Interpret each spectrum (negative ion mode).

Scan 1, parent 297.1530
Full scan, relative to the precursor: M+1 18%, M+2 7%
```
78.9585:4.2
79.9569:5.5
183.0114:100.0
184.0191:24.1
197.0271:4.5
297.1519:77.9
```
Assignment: C16H25O3S-; most likely C16H26O3S as [M-H]-. No structure assigned. Observed at 27 s. CE 35.
Assigned peaks: 183.0114 C8H7O3S- | 184.0191 C8H8O3S-• | 197.0271 C9H9O3S- | 297.1519 precursor
Chance of each structure for C16H26O3S [M-H]-: 4-decan-3-ylbenzenesulfonic acid, CCCCCCCC(CC)c1ccc(S(=O)(=O)O)cc1 0.12 | 4-decan-2-ylbenzenesulfonic acid, CCCCCCCCC(C)c1ccc(S(=O)(=O)O)cc1 0.07 | 4-decylbenzenesulfonic acid, CCCCCCCCCCc1ccc(S(=O)(=O)O)cc1 0.05 | 4-decan-5-ylbenzenesulfonic acid, CCCCCC(CCCC)c1ccc(S(=O)(=O)O)cc1 0.04 | C10-LAS, CCCCCCC(CCC)c1ccc(S(=O)(=O)O)cc1 0.04 | not listed 0.68

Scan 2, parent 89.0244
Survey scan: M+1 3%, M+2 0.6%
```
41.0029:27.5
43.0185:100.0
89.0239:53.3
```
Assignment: The ion is C3H5O3-. May be an in-source fragment. Observed at 24 s. CE 35.
Assigned peaks: 41.0029 C2HO- | 43.0185 C2H3O- | 89.0239 precursor

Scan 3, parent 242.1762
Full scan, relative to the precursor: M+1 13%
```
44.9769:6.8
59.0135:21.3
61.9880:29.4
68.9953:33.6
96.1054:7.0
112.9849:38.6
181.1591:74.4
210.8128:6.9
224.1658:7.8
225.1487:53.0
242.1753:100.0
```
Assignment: The ion is C13H24NO3-. Observed at 31 s. CE 35.
Assigned peaks: 59.0135 C2H3O2- | 181.1591 C12H21O- | 225.1487 C13H21O3- | 242.1753 precursor

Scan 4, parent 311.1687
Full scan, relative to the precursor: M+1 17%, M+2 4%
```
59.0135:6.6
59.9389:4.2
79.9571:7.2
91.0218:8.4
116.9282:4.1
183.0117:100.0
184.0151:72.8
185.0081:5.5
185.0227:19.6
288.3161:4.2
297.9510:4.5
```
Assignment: C17H27O3S-; most likely C17H28O3S as [M-H]-. No structure assigned. Class: Benzene and substituted derivatives. Observed at 16 s. CE 35.
Assigned peaks: 59.0135 C2H3O2- | 91.0218 C3H7OS- | 183.0117 C8H7O3S-
Chance of each structure for C17H28O3S [M-H]-: 4-undecan-3-ylbenzenesulfonic acid, CCCCCCCCC(CC)c1ccc(S(=O)(=O)O)cc1 0.08 | 4-undecylbenzenesulfonic acid, CCCCCCCCCCCc1ccc(S(=O)(=O)O)cc1 0.06 | C11-LAS, CCCCCCC(CCCC)c1ccc(S(=O)(=O)O)cc1 0.04 | 4-undecan-2-ylbenzenesulfonic acid, CCCCCCCCCC(C)c1ccc(S(=O)(=O)O)cc1 0.04 | 4-undecan-4-ylbenzenesulfonic acid, CCCCCCCC(CCC)c1ccc(S(=O)(=O)O)cc1 (in silico) 0.03 | not listed 0.75

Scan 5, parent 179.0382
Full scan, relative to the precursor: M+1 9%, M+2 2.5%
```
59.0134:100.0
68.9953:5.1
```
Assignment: C6H11O4S-; most likely C6H12O4S as [M-H]-. No structure assigned. Observed at 30 s. CE 35.
Assigned peaks: 59.0134 C2H3O2-

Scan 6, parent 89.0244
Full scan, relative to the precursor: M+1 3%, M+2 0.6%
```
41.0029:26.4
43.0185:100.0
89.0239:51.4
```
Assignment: The ion is C3H5O3-. May be an in-source fragment. Observed at 14 s. CE 35.
Assigned peaks: 41.0029 C2HO- | 43.0185 C2H3O- | 89.0239 precursor

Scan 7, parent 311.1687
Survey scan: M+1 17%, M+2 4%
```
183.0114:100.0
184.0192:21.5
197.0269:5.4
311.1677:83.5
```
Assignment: C17H27O3S-; most likely C17H28O3S as [M-H]-. No structure assigned. Class: Benzene and substituted derivatives. Observed at 22 s. CE 35.
Assigned peaks: 183.0114 C8H7O3S- | 184.0192 C8H8O3S-• | 197.0269 C9H9O3S- | 311.1677 precursor
Chance of each structure for C17H28O3S [M-H]-: 4-undecan-3-ylbenzenesulfonic acid, CCCCCCCCC(CC)c1ccc(S(=O)(=O)O)cc1 0.13 | 4-undecan-6-ylbenzenesulfonic acid, CCCCCC(CCCCC)c1ccc(S(=O)(=O)O)cc1 0.11 | C11-LAS, CCCCCCC(CCCC)c1ccc(S(=O)(=O)O)cc1 0.07 | 4-undecan-2-ylbenzenesulfonic acid, CCCCCCCCCC(C)c1ccc(S(=O)(=O)O)cc1 0.07 | not listed 0.62

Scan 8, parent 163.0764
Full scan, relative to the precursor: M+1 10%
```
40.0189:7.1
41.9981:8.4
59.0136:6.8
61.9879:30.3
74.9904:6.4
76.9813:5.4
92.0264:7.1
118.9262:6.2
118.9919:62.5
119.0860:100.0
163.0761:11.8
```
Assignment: The ion is C10H11O2-. Observed at 13 s. CE 35.
Assigned peaks: 59.0136 C2H3O2- | 119.0860 C9H11- | 163.0761 precursor

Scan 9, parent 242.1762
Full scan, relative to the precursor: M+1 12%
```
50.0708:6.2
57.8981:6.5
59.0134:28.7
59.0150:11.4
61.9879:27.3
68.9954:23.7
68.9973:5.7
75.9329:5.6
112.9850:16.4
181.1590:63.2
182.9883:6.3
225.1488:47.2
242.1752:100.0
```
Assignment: The ion is C13H24NO3-. Observed at 25 s. CE 35.
Assigned peaks: 59.0134 C2H3O2- | 68.9973 C3HO2- | 181.1590 C12H21O- | 225.1488 C13H21O3- | 242.1752 precursor

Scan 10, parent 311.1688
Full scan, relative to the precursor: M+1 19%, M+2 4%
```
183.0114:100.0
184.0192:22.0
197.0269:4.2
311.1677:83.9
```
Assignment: C17H27O3S-; most likely C17H28O3S as [M-H]-. No structure assigned. Observed at 15 s. CE 35.
Assigned peaks: 183.0114 C8H7O3S- | 184.0192 C8H8O3S-• | 197.0269 C9H9O3S- | 311.1677 precursor
Chance of each structure for C17H28O3S [M-H]-: 4-undecan-3-ylbenzenesulfonic acid, CCCCCCCCC(CC)c1ccc(S(=O)(=O)O)cc1 0.13 | 4-undecan-6-ylbenzenesulfonic acid, CCCCCC(CCCCC)c1ccc(S(=O)(=O)O)cc1 0.11 | C11-LAS, CCCCCCC(CCCC)c1ccc(S(=O)(=O)O)cc1 0.07 | 4-undecan-2-ylbenzenesulfonic acid, CCCCCCCCCC(C)c1ccc(S(=O)(=O)O)cc1 0.07 | not listed 0.62

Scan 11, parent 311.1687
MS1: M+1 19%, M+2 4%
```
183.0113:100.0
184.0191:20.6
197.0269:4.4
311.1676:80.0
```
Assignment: C17H27O3S-; most likely C17H28O3S as [M-H]-. No structure assigned. Class: Benzene and substituted derivatives. Observed at 33 s. CE 35.
Assigned peaks: 183.0113 C8H7O3S- | 184.0191 C8H8O3S-• | 197.0269 C9H9O3S- | 311.1676 precursor
Chance of each structure for C17H28O3S [M-H]-: 4-undecan-3-ylbenzenesulfonic acid, CCCCCCCCC(CC)c1ccc(S(=O)(=O)O)cc1 0.13 | 4-undecan-6-ylbenzenesulfonic acid, CCCCCC(CCCCC)c1ccc(S(=O)(=O)O)cc1 0.11 | C11-LAS, CCCCCCC(CCCC)c1ccc(S(=O)(=O)O)cc1 0.07 | 4-undecan-2-ylbenzenesulfonic acid, CCCCCCCCCC(C)c1ccc(S(=O)(=O)O)cc1 0.07 | not listed 0.62

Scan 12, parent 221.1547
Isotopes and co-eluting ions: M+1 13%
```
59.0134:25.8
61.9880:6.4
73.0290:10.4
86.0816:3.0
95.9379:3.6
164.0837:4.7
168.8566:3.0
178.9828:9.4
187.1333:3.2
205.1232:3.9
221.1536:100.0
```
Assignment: The ion is C14H21O2-. Observed at 31 s. CE 35.
Assigned peaks: 59.0134 C2H3O2- | 73.0290 C3H5O2- | 164.0837 C10H12O2-• | 205.1232 C13H17O2- | 221.1536 precursor

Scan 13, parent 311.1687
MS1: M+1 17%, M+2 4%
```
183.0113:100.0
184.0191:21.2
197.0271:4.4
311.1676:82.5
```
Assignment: C17H27O3S-; most likely C17H28O3S as [M-H]-. No structure assigned. Observed at 27 s. CE 35.
Assigned peaks: 183.0113 C8H7O3S- | 184.0191 C8H8O3S-• | 197.0271 C9H9O3S- | 311.1676 precursor
Chance of each structure for C17H28O3S [M-H]-: 4-undecan-3-ylbenzenesulfonic acid, CCCCCCCCC(CC)c1ccc(S(=O)(=O)O)cc1 0.13 | 4-undecan-6-ylbenzenesulfonic acid, CCCCCC(CCCCC)c1ccc(S(=O)(=O)O)cc1 0.11 | C11-LAS, CCCCCCC(CCCC)c1ccc(S(=O)(=O)O)cc1 0.07 | 4-undecan-2-ylbenzenesulfonic acid, CCCCCCCCCC(C)c1ccc(S(=O)(=O)O)cc1 0.07 | not listed 0.62

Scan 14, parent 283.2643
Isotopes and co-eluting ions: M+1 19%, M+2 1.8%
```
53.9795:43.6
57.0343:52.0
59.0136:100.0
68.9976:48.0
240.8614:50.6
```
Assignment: The ion is C18H35O2-. Observed at 30 s. CE 35.
Assigned peaks: 57.0343 C3H5O- | 59.0136 C2H3O2-

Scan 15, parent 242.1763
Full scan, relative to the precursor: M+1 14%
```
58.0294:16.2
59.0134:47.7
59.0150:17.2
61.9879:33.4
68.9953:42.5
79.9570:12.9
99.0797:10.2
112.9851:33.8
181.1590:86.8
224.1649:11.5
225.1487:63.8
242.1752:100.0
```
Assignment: The ion is C13H24NO3-. Observed at 15 s. CE 35.
Assigned peaks: 58.0294 C2H4NO- | 59.0134 C2H3O2- | 181.1590 C12H21O- | 224.1649 C13H22NO2- | 225.1487 C13H21O3- | 242.1752 precursor

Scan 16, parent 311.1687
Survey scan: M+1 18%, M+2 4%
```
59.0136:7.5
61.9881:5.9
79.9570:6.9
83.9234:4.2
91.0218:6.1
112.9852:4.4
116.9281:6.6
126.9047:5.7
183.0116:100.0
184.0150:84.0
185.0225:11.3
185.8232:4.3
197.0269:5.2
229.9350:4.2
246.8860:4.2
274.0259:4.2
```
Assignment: C17H27O3S-; most likely C17H28O3S as [M-H]-. No structure assigned. Class: Benzene and substituted derivatives. Observed at 11 s. CE 35.
Assigned peaks: 59.0136 C2H3O2- | 91.0218 C3H7OS- | 183.0116 C8H7O3S- | 197.0269 C9H9O3S-
Chance of each structure for C17H28O3S [M-H]-: 4-undecan-3-ylbenzenesulfonic acid, CCCCCCCCC(CC)c1ccc(S(=O)(=O)O)cc1 0.08 | 4-undecylbenzenesulfonic acid, CCCCCCCCCCCc1ccc(S(=O)(=O)O)cc1 0.06 | C11-LAS, CCCCCCC(CCCC)c1ccc(S(=O)(=O)O)cc1 0.04 | 4-undecan-2-ylbenzenesulfonic acid, CCCCCCCCCC(C)c1ccc(S(=O)(=O)O)cc1 0.04 | 4-undecan-4-ylbenzenesulfonic acid, CCCCCCCC(CCC)c1ccc(S(=O)(=O)O)cc1 (in silico) 0.03 | not listed 0.75

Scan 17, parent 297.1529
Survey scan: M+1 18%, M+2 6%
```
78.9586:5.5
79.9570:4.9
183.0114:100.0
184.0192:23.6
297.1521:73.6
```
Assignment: C16H25O3S-; most likely C16H26O3S as [M-H]-. No structure assigned. Class: Benzene and substituted derivatives. Observed at 18 s. CE 35.
Assigned peaks: 183.0114 C8H7O3S- | 184.0192 C8H8O3S-• | 297.1521 precursor
Chance of each structure for C16H26O3S [M-H]-: 4-decan-3-ylbenzenesulfonic acid, CCCCCCCC(CC)c1ccc(S(=O)(=O)O)cc1 0.12 | 4-decan-2-ylbenzenesulfonic acid, CCCCCCCCC(C)c1ccc(S(=O)(=O)O)cc1 0.07 | 4-decylbenzenesulfonic acid, CCCCCCCCCCc1ccc(S(=O)(=O)O)cc1 0.05 | 4-decan-5-ylbenzenesulfonic acid, CCCCCC(CCCC)c1ccc(S(=O)(=O)O)cc1 0.04 | C10-LAS, CCCCCCC(CCC)c1ccc(S(=O)(=O)O)cc1 0.04 | not listed 0.68

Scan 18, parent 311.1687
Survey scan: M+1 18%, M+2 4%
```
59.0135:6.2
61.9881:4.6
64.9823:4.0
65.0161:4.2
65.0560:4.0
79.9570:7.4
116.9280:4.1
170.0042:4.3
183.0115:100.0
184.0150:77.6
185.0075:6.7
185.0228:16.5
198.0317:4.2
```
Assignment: C17H27O3S-; most likely C17H28O3S as [M-H]-. No structure assigned. Class: Benzene and substituted derivatives. Observed at 28 s. CE 35.
Assigned peaks: 59.0135 C2H3O2- | 183.0115 C8H7O3S-
Chance of each structure for C17H28O3S [M-H]-: 4-undecan-3-ylbenzenesulfonic acid, CCCCCCCCC(CC)c1ccc(S(=O)(=O)O)cc1 0.08 | 4-undecylbenzenesulfonic acid, CCCCCCCCCCCc1ccc(S(=O)(=O)O)cc1 0.06 | C11-LAS, CCCCCCC(CCCC)c1ccc(S(=O)(=O)O)cc1 0.04 | 4-undecan-2-ylbenzenesulfonic acid, CCCCCCCCCC(C)c1ccc(S(=O)(=O)O)cc1 0.04 | 4-undecan-4-ylbenzenesulfonic acid, CCCCCCCC(CCC)c1ccc(S(=O)(=O)O)cc1 (in silico) 0.03 | not listed 0.75

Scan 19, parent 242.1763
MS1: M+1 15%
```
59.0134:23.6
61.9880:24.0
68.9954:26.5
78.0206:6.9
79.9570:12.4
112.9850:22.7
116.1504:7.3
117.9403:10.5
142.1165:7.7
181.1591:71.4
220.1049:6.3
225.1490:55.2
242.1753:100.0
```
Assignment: The ion is C13H24NO3-. Observed at 10 s. CE 35.
Assigned peaks: 59.0134 C2H3O2- | 181.1591 C12H21O- | 225.1490 C13H21O3- | 242.1753 precursor

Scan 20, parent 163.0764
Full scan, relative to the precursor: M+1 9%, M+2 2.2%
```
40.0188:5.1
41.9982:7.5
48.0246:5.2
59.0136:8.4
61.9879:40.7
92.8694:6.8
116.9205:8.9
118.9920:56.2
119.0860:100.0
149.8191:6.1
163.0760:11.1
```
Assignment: The ion is C10H11O2-. Observed at 18 s. CE 35.
Assigned peaks: 59.0136 C2H3O2- | 119.0860 C9H11- | 163.0760 precursor

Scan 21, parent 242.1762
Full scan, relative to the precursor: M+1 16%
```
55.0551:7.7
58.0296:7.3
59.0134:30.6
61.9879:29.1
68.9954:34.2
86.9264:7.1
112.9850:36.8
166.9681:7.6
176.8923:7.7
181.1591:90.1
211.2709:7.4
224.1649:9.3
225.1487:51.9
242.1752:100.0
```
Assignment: The ion is C13H24NO3-. Observed at 20 s. CE 35.
Assigned peaks: 55.0551 C4H7- | 58.0296 C2H4NO- | 59.0134 C2H3O2- | 181.1591 C12H21O- | 224.1649 C13H22NO2- | 225.1487 C13H21O3- | 242.1752 precursor

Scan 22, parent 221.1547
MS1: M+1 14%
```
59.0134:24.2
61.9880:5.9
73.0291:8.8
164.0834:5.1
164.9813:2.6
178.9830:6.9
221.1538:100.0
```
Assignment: The ion is C14H21O2-. Observed at 16 s. CE 35.
Assigned peaks: 59.0134 C2H3O2- | 73.0291 C3H5O2- | 164.0834 C10H12O2-• | 221.1538 precursor

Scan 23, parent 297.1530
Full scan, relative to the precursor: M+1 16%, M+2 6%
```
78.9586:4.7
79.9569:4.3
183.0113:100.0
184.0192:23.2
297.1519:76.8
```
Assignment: C16H25O3S-; most likely C16H26O3S as [M-H]-. No structure assigned. Class: Benzene and substituted derivatives. Observed at 32 s. CE 35.
Assigned peaks: 183.0113 C8H7O3S- | 184.0192 C8H8O3S-• | 297.1519 precursor
Chance of each structure for C16H26O3S [M-H]-: 4-decan-3-ylbenzenesulfonic acid, CCCCCCCC(CC)c1ccc(S(=O)(=O)O)cc1 0.12 | 4-decan-2-ylbenzenesulfonic acid, CCCCCCCCC(C)c1ccc(S(=O)(=O)O)cc1 0.07 | 4-decylbenzenesulfonic acid, CCCCCCCCCCc1ccc(S(=O)(=O)O)cc1 0.05 | 4-decan-5-ylbenzenesulfonic acid, CCCCCC(CCCC)c1ccc(S(=O)(=O)O)cc1 0.04 | C10-LAS, CCCCCCC(CCC)c1ccc(S(=O)(=O)O)cc1 0.04 | not listed 0.68

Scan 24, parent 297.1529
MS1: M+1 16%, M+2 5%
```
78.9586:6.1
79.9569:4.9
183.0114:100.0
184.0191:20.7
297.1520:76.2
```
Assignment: C16H25O3S-; most likely C16H26O3S as [M-H]-. No structure assigned. Observed at 13 s. CE 35.
Assigned peaks: 183.0114 C8H7O3S- | 184.0191 C8H8O3S-• | 297.1520 precursor
Chance of each structure for C16H26O3S [M-H]-: 4-decan-3-ylbenzenesulfonic acid, CCCCCCCC(CC)c1ccc(S(=O)(=O)O)cc1 0.12 | 4-decan-2-ylbenzenesulfonic acid, CCCCCCCCC(C)c1ccc(S(=O)(=O)O)cc1 0.07 | 4-decylbenzenesulfonic acid, CCCCCCCCCCc1ccc(S(=O)(=O)O)cc1 0.05 | 4-decan-5-ylbenzenesulfonic acid, CCCCCC(CCCC)c1ccc(S(=O)(=O)O)cc1 0.04 | C10-LAS, CCCCCCC(CCC)c1ccc(S(=O)(=O)O)cc1 0.04 | not listed 0.68

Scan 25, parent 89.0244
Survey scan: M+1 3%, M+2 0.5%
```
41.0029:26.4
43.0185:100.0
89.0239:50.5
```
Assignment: The ion is C3H5O3-. Observed at 28 s. CE 35.
Assigned peaks: 41.0029 C2HO- | 43.0185 C2H3O- | 89.0239 precursor

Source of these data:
Species: Homo sapiens
Acquired on: Thermo Orbitrap Fusion Lumos Tribrid
Study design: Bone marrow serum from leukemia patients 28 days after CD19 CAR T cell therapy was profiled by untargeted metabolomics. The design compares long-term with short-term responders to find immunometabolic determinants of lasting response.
Method: HILIC negative
Clinical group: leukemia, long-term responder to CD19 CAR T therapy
Time: day 28 after CAR T infusion
Treatment: CD19 CAR T cell therapy
Material: bone marrow serum
Data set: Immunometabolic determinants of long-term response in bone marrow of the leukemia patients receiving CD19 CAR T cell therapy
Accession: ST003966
